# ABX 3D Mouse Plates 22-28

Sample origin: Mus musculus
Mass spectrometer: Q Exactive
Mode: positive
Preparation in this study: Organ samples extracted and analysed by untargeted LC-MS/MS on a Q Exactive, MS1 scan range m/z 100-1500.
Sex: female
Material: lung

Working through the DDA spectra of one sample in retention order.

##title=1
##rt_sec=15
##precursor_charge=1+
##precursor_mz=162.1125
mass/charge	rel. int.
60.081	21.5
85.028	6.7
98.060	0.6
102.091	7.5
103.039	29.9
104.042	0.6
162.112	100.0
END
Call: Ion formula C7H16NO3+; adduct and structure open.
Peak formulas, by exact mass: 60.081 = C3H10N+ | 85.028 = C4H5O2+ (C3H11NO lost) | 102.091 = C5H12NO+ (C2H4O2 lost) | 103.039 = C4H7O3+ (C3H9N lost) | 162.112 = C7H16NO3+ precursor

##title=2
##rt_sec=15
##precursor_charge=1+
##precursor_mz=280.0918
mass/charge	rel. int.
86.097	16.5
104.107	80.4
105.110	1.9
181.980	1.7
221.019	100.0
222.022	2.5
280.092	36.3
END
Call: C8H20NO6P, seen as [M+Na]+; assigned to Glycero-3-phosphocholine, C[N+](C)(C)CCOP(=O)([O-])OCC(O)CO. Class: Glycerophospholipids.
Peak formulas, by exact mass: 86.097 = C5H12N+ | 104.107 = C5H14NO+ choline | 221.019 = C5H11NaO6P+ (*CCOP(=O)([O-])OCC(O)CO) | 280.092 = C8H20NNaO6P+ precursor
Possible structures for C8H20NO6P [M+Na]+ (probability): Glycero-3-phosphocholine, C[N+](C)(C)CCOP(=O)([O-])OCC(O)CO: 0.98 | something else: 0.02

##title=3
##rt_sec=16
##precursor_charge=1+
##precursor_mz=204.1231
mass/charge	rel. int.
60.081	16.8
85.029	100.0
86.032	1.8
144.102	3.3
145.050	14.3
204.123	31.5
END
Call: Ion formula C9H18NO4+; adduct and structure open. Class: Carboxylic acids and derivatives.
Peak formulas, by exact mass: 60.081 = C3H10N+ | 85.029 = C4H5O2+ | 145.050 = C6H9O4+ (C3H9N lost) | 204.123 = C9H18NO4+ precursor

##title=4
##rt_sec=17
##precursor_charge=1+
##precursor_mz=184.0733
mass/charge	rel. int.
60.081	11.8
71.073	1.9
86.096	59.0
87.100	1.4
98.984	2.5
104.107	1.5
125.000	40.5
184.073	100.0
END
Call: Phosphocholine, C5H15NO4P, [M]+, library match (level 2). SMILES C[N+](C)(C)CCOP(=O)(O)O.
Peak formulas, by exact mass: 60.081 = C3H10N+ protonated trimethylamine | 86.096 = C5H12N+ (H3PO4 lost) | 98.984 = H4O4P+ (C5H11N lost) | 104.107 = C5H14NO+ choline | 125.000 = C2H6O4P+ (C3H9N lost) | 184.073 = C5H15NO4P+ precursor

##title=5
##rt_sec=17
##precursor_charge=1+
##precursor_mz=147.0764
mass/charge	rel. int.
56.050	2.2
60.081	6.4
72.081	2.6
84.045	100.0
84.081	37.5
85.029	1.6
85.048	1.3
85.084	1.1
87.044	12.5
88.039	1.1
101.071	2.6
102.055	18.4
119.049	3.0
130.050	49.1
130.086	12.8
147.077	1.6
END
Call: Glutamine, C5H10N2O3, [M+H]+, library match (level 2). SMILES N=C(O)CCC(N)C(=O)O Stereochemistry is not determined.
Peak formulas, by exact mass: 56.050 = C3H6N+ (C2H5NO3 lost) | 84.045 = C4H6NO+ (CH5NO2 lost) | 85.029 = C4H5O2+ (CH6N2O lost) | 101.071 = C4H9N2O+ (CH2O2 lost) | 102.055 = C4H8NO2+ (CH3NO lost) | 130.050 = C5H8NO3+ (NH3 lost) | 147.077 = C5H11N2O3+ precursor

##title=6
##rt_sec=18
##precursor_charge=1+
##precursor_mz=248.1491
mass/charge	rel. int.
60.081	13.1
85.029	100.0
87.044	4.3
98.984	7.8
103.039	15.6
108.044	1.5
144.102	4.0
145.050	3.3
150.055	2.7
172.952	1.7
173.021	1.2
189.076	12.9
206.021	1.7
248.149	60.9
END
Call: [M+H]+ of CAR 4:0;O, C11H21NO5; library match, given at the level the spectrum supports. The places of the oxygens and of any double bond are not determined. Class: acylcarnitine.
Peak formulas, by exact mass: 60.081 = C3H10N+ | 85.029 = C4H5O2+ | 103.039 = C4H7O3+ | 144.102 = C7H14NO2+ | 189.076 = C8H13O5+ (C3H9N lost) | 248.149 = C11H22NO5+ precursor

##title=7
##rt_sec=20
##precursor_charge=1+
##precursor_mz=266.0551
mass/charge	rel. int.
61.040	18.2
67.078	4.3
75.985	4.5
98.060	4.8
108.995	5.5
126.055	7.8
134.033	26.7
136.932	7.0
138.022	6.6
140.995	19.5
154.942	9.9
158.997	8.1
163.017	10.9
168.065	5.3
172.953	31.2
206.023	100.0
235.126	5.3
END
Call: Not annotated.

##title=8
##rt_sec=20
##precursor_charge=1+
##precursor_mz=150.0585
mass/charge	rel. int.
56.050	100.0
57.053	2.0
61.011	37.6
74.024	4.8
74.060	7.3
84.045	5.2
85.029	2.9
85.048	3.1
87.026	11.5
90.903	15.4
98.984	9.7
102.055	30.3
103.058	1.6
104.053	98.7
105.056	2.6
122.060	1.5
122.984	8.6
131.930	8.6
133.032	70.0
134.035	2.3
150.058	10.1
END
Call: [M+H]+ of Methionine (C5H11NO2S); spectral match. CSCCC(N)C(=O)O.
Peak formulas, by exact mass: 56.050 = C3H6N+ (C2H6O2S lost) | 61.011 = C2H5S+ (C3H7NO2 lost) | 74.024 = C2H4NO2+ (C3H8S lost) | 74.060 = C3H8NO+ (C2H4OS lost) | 84.045 = C4H6NO+ (CH6OS lost) | 85.029 = C4H5O2+ (CH7NS lost) | 87.026 = C4H7S+ (CH5NO2 lost) | 102.055 = C4H8NO2+ (CH4S lost) | 104.053 = C4H10NS+ (CH2O2 lost) | 133.032 = C5H9O2S+ (NH3 lost) | 150.058 = C5H12NO2S+ precursor
